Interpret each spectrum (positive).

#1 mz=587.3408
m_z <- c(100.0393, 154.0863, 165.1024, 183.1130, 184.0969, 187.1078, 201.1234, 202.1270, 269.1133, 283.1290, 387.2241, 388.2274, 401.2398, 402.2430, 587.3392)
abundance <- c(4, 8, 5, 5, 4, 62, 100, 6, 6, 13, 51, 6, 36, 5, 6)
[M+H]+ of desmethylenylnocardamine (C26H46N6O9); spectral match. O=C1CCC(=O)N(O)CCCCCNC(=O)CCC(=O)N(O)CCCCNC(=O)CCC(=O)N(O)CCCCCN1. Retention 152 s.
Peak formulas, by exact mass: 587.3392: C26H47N6O9+ (precursor) | 401.2398: C18H33N4O6+ | 387.2241: C17H31N4O6+ | 283.1290: C13H19N2O5+ | 269.1133: C12H17N2O5+ | 187.1078: C8H15N2O3+ | 184.0969: C9H14NO3+ | 183.1130: C9H15N2O2+ | 165.1024: C9H13N2O+ | 154.0863: C8H12NO2+ | 100.0393: C4H6NO2+

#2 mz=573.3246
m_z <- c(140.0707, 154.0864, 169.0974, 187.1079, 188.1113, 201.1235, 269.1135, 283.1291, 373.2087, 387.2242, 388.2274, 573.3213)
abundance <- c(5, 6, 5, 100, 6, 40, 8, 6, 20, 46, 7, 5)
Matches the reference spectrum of 1,11,21-trihydroxy-1,6,11,16,21,26-hexazacyclohentriacontane-2,5,12,15,22,25-hexone. Formula C25H44N6O9, ion [M+H]+, structure O=C1CCC(=O)N(O)CCCCCNC(=O)CCC(=O)N(O)CCCCNC(=O)CCC(=O)N(O)CCCCN1. Class: Macrolactams. Retention 138 s.
Peak formulas, by exact mass: 573.3213: C25H45N6O9+ (precursor) | 387.2242: C17H31N4O6+ | 373.2087: C16H29N4O6+ | 283.1291: C13H19N2O5+ | 269.1135: C12H17N2O5+ | 187.1079: C8H15N2O3+ | 169.0974: C8H13N2O2+ | 154.0864: C8H12NO2+ | 140.0707: C7H10NO2+

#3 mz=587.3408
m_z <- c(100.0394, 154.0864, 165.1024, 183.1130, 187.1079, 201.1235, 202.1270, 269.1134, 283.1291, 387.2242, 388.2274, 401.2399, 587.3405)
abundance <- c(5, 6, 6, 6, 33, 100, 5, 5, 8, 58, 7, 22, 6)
desmethylenylnocardamine, C26H46N6O9, [M+H]+, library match (level 2). SMILES C1CCNC(=O)CCC(=O)N(O)CCCCCNC(=O)CCC(=O)N(O)CCCCCNC(=O)CCC(=O)N(O)C1 Stereochemistry is not determined. Retention 141 s.
Peak formulas, by exact mass: 587.3405: C26H47N6O9+ (precursor) | 401.2399: C18H33N4O6+ | 387.2242: C17H31N4O6+ | 283.1291: C13H19N2O5+ | 269.1134: C12H17N2O5+ | 187.1079: C8H15N2O3+ | 183.1130: C9H15N2O2+ | 165.1024: C9H13N2O+ | 154.0864: C8H12NO2+ | 100.0394: C4H6NO2+

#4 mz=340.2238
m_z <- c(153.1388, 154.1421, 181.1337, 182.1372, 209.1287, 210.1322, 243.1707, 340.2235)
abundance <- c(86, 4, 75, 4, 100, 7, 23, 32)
Ion C17H30N3O4+, likely [M+H]+ of C17H29N3O4; structure open. Retention 144 s.
Peak formulas, by exact mass: 340.2235: C17H30N3O4+ (precursor) | 243.1707: C12H23N2O3+ (loss of C5H7NO) | 209.1287: C11H17N2O2+ | 181.1337: C10H17N2O+ | 153.1388: C9H17N2+

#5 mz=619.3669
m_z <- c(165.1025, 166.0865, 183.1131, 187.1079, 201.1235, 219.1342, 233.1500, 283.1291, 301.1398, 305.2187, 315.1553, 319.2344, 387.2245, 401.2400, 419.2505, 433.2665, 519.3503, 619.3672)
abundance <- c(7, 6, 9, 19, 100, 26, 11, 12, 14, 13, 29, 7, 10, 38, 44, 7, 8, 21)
Ion C27H51N6O10+, likely [M+H]+ of C27H50N6O10; structure open. Retention 153 s.
Peak formulas, by exact mass: 619.3672: C27H51N6O10+ (precursor) | 519.3503: C23H47N6O7+ | 433.2665: C19H37N4O7+ | 419.2505: C18H35N4O7+ | 401.2400: C18H33N4O6+ | 387.2245: C17H31N4O6+ | 319.2344: C14H31N4O4+ | 315.1553: C14H23N2O6+ | 305.2187: C13H29N4O4+ | 301.1398: C13H21N2O6+ | 283.1291: C13H19N2O5+ | 233.1500: C10H21N2O4+ | 219.1342: C9H19N2O4+ | 187.1079: C8H15N2O3+ | 183.1131: C9H15N2O2+ | 166.0865: C9H12NO2+ | 165.1025: C9H13N2O+
Ranked candidates for C27H50N6O10 [M+H]+: Desferrioxamine G1, NCCCCCN(O)C(=O)CCC(O)=NCCCCCN(O)C(=O)CCC(O)=NCCCCCN(O)C(=O)CCC(=O)O 30% | something else 70%

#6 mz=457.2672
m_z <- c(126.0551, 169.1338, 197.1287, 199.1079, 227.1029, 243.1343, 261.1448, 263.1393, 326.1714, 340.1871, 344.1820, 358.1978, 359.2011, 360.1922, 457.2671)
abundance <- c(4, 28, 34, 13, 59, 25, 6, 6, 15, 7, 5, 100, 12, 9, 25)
Ion C21H37N4O7+, likely [M+H]+ of C21H36N4O7; structure open. Retention 153 s.
Peak formulas, by exact mass: 457.2671: C21H37N4O7+ (precursor) | 360.1922: C19H26N3O4+ (loss of C2H11NO3) | 358.1978: C16H28N3O6+ (loss of C5H9NO) | 344.1820: C15H26N3O6+ | 340.1871: C16H26N3O5+ | 326.1714: C15H24N3O5+ | 263.1393: C14H19N2O3+ | 261.1448: C11H21N2O5+ | 243.1343: C11H19N2O4+ | 227.1029: C10H15N2O4+ | 199.1079: C9H15N2O3+ | 197.1287: C10H17N2O2+ | 169.1338: C9H17N2O+ | 126.0551: C6H8NO2+

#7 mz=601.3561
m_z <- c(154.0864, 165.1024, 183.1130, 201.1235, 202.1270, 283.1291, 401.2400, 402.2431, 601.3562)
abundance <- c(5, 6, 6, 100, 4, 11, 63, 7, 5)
[M+H]+ of deferrioxamine E (C27H48N6O9); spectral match. O=C1CCC(=O)N(O)CCCCCNC(=O)CCC(=O)N(O)CCCCCNC(=O)CCC(=O)N(O)CCCCCN1 No standard was run, so an isomer is possible. Retention 155 s.
Peak formulas, by exact mass: 601.3562: C27H49N6O9+ (precursor) | 401.2400: C18H33N4O6+ | 283.1291: C13H19N2O5+ | 183.1130: C9H15N2O2+ | 165.1024: C9H13N2O+ | 154.0864: C8H12NO2+

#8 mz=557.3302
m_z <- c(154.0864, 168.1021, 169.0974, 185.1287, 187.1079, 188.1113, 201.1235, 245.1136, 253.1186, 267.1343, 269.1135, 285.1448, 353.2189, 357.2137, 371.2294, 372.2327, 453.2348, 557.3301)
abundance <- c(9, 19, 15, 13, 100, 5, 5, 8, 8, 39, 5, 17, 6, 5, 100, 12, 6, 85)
Ion C25H45N6O8+, likely [M+H]+ of C25H44N6O8; structure open. Likely class: Macrolactams. Retention 138 s.
Peak formulas, by exact mass: 557.3301: C25H45N6O8+ (precursor) | 453.2348: C21H33N4O7+ | 371.2294: C17H31N4O5+ | 357.2137: C16H29N4O5+ | 353.2189: C17H29N4O4+ | 285.1448: C13H21N2O5+ | 269.1135: C12H17N2O5+ | 267.1343: C13H19N2O4+ | 253.1186: C12H17N2O4+ | 245.1136: C10H17N2O5+ | 187.1079: C8H15N2O3+ | 185.1287: C9H17N2O2+ | 169.0974: C8H13N2O2+ | 168.1021: C9H14NO2+ | 154.0864: C8H12NO2+

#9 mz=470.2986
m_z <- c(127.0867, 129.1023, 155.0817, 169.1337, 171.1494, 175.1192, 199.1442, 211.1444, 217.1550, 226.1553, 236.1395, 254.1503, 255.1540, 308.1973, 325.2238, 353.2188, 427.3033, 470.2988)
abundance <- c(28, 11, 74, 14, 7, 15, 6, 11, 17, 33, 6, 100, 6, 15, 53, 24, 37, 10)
Ion C22H40N5O6+, likely [M+H]+ of C22H39N5O6; structure open. Retention 138 s.
Peak formulas, by exact mass: 470.2988: C22H40N5O6+ (precursor) | 353.2188: C17H29N4O4+ | 325.2238: C16H29N4O3+ | 308.1973: C16H26N3O3+ | 254.1503: C12H20N3O3+ | 236.1395: C12H18N3O2+ | 226.1553: C11H20N3O2+ | 217.1550: C10H21N2O3+ | 211.1444: C11H19N2O2+ | 199.1442: C10H19N2O2+ | 175.1192: C6H15N4O2+ | 171.1494: C9H19N2O+ | 169.1337: C9H17N2O+ | 155.0817: C7H11N2O2+ | 129.1023: C6H13N2O+ | 127.0867: C6H11N2O+
Ranked candidates for C22H39N5O6 [M+H]+: CC(C)C(NC(=O)C(NC(=O)C(NC(=O)C1CCCN1C(=O)CN)C(C)C)C(C)C)C(=O)O (in silico) 12% | something else 88%

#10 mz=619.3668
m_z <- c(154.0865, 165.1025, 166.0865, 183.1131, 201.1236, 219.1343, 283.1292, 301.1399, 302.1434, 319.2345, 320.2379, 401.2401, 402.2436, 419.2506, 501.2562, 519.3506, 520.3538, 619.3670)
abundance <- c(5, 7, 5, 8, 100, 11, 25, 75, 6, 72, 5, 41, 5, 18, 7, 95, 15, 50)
Tentative: Desferrioxamine G1 (C27H50N6O10, [M+H]+), NCCCCCN(O)C(=O)CCC(=O)NCCCCCN(O)C(=O)CCC(=O)NCCCCCN(O)C(=O)CCC(=O)O, or a close isomer. Class: Lipids and lipid-like molecules > Fatty Acyls. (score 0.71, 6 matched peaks). Retention 141 s.
Peak formulas, by exact mass: 619.3670: C27H51N6O10+ (precursor) | 519.3506: C23H47N6O7+ | 401.2401: C18H33N4O6+ | 319.2345: C14H31N4O4+ | 301.1399: C13H21N2O6+

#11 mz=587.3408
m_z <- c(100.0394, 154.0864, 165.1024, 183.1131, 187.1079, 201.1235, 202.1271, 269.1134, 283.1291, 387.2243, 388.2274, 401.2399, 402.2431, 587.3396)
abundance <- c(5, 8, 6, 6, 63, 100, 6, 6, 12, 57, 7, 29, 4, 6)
Putatively desmethylenylnocardamine (C26H46N6O9, [M+H]+): O=C1CCC(=O)N(O)CCCCCNC(=O)CCC(=O)N(O)CCCCNC(=O)CCC(=O)N(O)CCCCCN1. Belongs to Phenylpropanoids and polyketides > Macrolactams. Retention 147 s.
Peak formulas, by exact mass: 587.3396: C26H47N6O9+ (precursor) | 401.2399: C18H33N4O6+ | 387.2243: C17H31N4O6+ | 283.1291: C13H19N2O5+ | 269.1134: C12H17N2O5+ | 187.1079: C8H15N2O3+ | 183.1131: C9H15N2O2+ | 165.1024: C9H13N2O+ | 154.0864: C8H12NO2+ | 100.0394: C4H6NO2+

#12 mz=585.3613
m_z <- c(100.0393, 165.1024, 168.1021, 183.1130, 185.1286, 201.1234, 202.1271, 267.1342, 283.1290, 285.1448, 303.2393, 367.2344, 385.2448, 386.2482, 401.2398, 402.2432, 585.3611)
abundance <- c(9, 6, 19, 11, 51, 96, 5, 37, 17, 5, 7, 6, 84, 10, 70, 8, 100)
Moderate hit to dehydroxynocardamine, O=C1CCC(=O)NCCCCCN(O)C(=O)CCC(=O)NCCCCCN(O)C(=O)CCC(=O)NCCCCCN1; C27H48N6O8 as [M+H]+. The formula is firmer than the structure. (Phenylpropanoids and polyketides / Macrolactams). Retention 149 s.
Peak formulas, by exact mass: 585.3611: C27H49N6O8+ (precursor) | 401.2398: C18H33N4O6+ | 385.2448: C18H33N4O5+ | 367.2344: C18H31N4O4+ | 303.2393: C14H31N4O3+ | 285.1448: C13H21N2O5+ | 283.1290: C13H19N2O5+ | 267.1342: C13H19N2O4+ | 185.1286: C9H17N2O2+ | 183.1130: C9H15N2O2+ | 168.1021: C9H14NO2+ | 165.1024: C9H13N2O+ | 100.0393: C4H6NO2+

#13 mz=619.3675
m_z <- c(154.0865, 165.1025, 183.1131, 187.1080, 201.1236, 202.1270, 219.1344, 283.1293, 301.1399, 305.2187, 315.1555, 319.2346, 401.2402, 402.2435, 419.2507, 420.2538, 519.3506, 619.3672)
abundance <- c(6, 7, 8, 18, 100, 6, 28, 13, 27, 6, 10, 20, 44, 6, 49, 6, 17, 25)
Ion C27H51N6O10+, likely [M+H]+ of C27H50N6O10; structure open. Likely class: Fatty Acyls. Retention 147 s.
Peak formulas, by exact mass: 619.3672: C27H51N6O10+ (precursor) | 519.3506: C23H47N6O7+ | 419.2507: C18H35N4O7+ | 401.2402: C18H33N4O6+ | 319.2346: C14H31N4O4+ | 315.1555: C14H23N2O6+ | 305.2187: C13H29N4O4+ | 301.1399: C13H21N2O6+ | 283.1293: C13H19N2O5+ | 219.1344: C9H19N2O4+ | 187.1080: C8H15N2O3+ | 183.1131: C9H15N2O2+ | 165.1025: C9H13N2O+ | 154.0865: C8H12NO2+
Ranked candidates for C27H50N6O10 [M+H]+: Desferrioxamine G1, NCCCCCN(O)C(=O)CCC(O)=NCCCCCN(O)C(=O)CCC(O)=NCCCCCN(O)C(=O)CCC(=O)O 30% | something else 70%

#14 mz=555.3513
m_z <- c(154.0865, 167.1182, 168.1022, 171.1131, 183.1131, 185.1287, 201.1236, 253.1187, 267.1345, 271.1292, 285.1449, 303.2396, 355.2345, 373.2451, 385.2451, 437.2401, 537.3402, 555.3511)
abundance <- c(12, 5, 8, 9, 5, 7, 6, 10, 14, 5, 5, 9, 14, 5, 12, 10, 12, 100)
Ion C26H47N6O7+, likely [M+H]+ of C26H46N6O7; structure open. Retention 142 s.
Peak formulas, by exact mass: 555.3511: C26H47N6O7+ (precursor) | 537.3402: C26H45N6O6+ (loss of H2O) | 437.2401: C21H33N4O6+ | 385.2451: C18H33N4O5+ | 373.2451: C17H33N4O5+ | 355.2345: C17H31N4O4+ | 303.2396: C14H31N4O3+ | 285.1449: C13H21N2O5+ | 271.1292: C12H19N2O5+ | 267.1345: C13H19N2O4+ | 253.1187: C12H17N2O4+ | 185.1287: C9H17N2O2+ | 183.1131: C9H15N2O2+ | 171.1131: C8H15N2O2+ | 168.1022: C9H14NO2+ | 167.1182: C9H15N2O+ | 154.0865: C8H12NO2+

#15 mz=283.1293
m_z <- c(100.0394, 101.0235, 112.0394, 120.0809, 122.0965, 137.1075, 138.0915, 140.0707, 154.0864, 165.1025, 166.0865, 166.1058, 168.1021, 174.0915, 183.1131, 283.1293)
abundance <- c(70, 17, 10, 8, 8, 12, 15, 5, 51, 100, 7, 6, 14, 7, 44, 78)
Composition C13H19N2O5+; not identified further. Retention 148 s.
Peak formulas, by exact mass: 283.1293: C13H19N2O5+ (precursor) | 183.1131: C9H15N2O2+ | 174.0915: C11H12NO+ | 168.1021: C9H14NO2+ | 166.0865: C9H12NO2+ | 165.1025: C9H13N2O+ | 154.0864: C8H12NO2+ | 140.0707: C7H10NO2+ | 138.0915: C8H12NO+ | 137.1075: C8H13N2+ | 122.0965: C8H12N+ | 120.0809: C8H10N+ | 112.0394: C5H6NO2+ | 101.0235: C4H5O3+ | 100.0394: C4H6NO2+

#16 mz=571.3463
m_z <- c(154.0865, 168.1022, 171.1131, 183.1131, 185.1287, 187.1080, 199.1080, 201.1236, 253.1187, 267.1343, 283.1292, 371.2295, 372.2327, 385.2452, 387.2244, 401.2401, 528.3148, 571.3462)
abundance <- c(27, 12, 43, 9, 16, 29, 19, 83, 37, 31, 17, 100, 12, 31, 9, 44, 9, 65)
Ion C26H47N6O8+, likely [M+H]+ of C26H46N6O8; structure open. Likely class: Macrolactams. Retention 145 s.
Peak formulas, by exact mass: 571.3462: C26H47N6O8+ (precursor) | 401.2401: C18H33N4O6+ | 387.2244: C17H31N4O6+ | 385.2452: C18H33N4O5+ | 371.2295: C17H31N4O5+ | 283.1292: C13H19N2O5+ | 267.1343: C13H19N2O4+ | 253.1187: C12H17N2O4+ | 199.1080: C9H15N2O3+ | 187.1080: C8H15N2O3+ | 185.1287: C9H17N2O2+ | 183.1131: C9H15N2O2+ | 171.1131: C8H15N2O2+ | 168.1022: C9H14NO2+ | 154.0865: C8H12NO2+

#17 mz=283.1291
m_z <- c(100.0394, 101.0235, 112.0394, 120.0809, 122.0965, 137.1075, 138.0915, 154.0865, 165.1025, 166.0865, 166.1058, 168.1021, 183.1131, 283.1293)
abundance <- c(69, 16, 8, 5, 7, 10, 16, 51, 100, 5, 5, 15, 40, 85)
Composition C13H19N2O5+; not identified further. May be an in-source fragment. Retention 153 s.
Peak formulas, by exact mass: 283.1293: C13H19N2O5+ (precursor) | 183.1131: C9H15N2O2+ | 168.1021: C9H14NO2+ | 166.0865: C9H12NO2+ | 165.1025: C9H13N2O+ | 154.0865: C8H12NO2+ | 138.0915: C8H12NO+ | 137.1075: C8H13N2+ | 122.0965: C8H12N+ | 120.0809: C8H10N+ | 112.0394: C5H6NO2+ | 101.0235: C4H5O3+ | 100.0394: C4H6NO2+

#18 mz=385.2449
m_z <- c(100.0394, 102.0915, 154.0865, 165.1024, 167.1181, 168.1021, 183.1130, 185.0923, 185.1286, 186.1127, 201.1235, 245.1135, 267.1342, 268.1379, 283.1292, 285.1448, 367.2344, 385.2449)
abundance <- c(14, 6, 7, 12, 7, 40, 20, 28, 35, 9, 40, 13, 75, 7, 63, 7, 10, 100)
Composition C18H33N4O5+; not identified further. May be an in-source fragment. Retention 148 s.
Peak formulas, by exact mass: 385.2449: C18H33N4O5+ (precursor) | 367.2344: C18H31N4O4+ (loss of H2O) | 285.1448: C13H21N2O5+ | 283.1292: C13H19N2O5+ | 267.1342: C13H19N2O4+ | 245.1135: C10H17N2O5+ | 186.1127: C9H16NO3+ | 185.1286: C9H17N2O2+ | 185.0923: C8H13N2O3+ | 183.1130: C9H15N2O2+ | 168.1021: C9H14NO2+ | 167.1181: C9H15N2O+ | 165.1024: C9H13N2O+ | 154.0865: C8H12NO2+ | 102.0915: C5H12NO+ | 100.0394: C4H6NO2+

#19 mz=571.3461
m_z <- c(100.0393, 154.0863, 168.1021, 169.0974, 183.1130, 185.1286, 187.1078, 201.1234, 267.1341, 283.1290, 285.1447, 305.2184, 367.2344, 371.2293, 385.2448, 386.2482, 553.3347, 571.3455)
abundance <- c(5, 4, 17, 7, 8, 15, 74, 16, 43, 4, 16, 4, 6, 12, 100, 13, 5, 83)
Ion C26H47N6O8+, likely [M+H]+ of C26H46N6O8; structure open. Retention 152 s.
Peak formulas, by exact mass: 571.3455: C26H47N6O8+ (precursor) | 553.3347: C26H45N6O7+ (loss of H2O) | 385.2448: C18H33N4O5+ | 371.2293: C17H31N4O5+ | 367.2344: C18H31N4O4+ | 305.2184: C13H29N4O4+ | 285.1447: C13H21N2O5+ | 283.1290: C13H19N2O5+ | 267.1341: C13H19N2O4+ | 187.1078: C8H15N2O3+ | 185.1286: C9H17N2O2+ | 183.1130: C9H15N2O2+ | 169.0974: C8H13N2O2+ | 168.1021: C9H14NO2+ | 154.0863: C8H12NO2+ | 100.0393: C4H6NO2+

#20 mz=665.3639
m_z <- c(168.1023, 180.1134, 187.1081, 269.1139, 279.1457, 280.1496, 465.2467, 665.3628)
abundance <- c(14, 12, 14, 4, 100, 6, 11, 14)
Not annotated. Retention 144 s.

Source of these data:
Organism or sample type: Streptomyces sp. CF124
MS platform: Q Exactive
Run details: method: C18 reverse phase, positive mode, Q Exactive; strain: Streptomyces sp. CF124; extract: methanol-water (1:1); material: culture supernatant; medium: R2A
Data set: Populus trees 153 microbial isolates
Keywords: Populus tree, Plant-microbiome
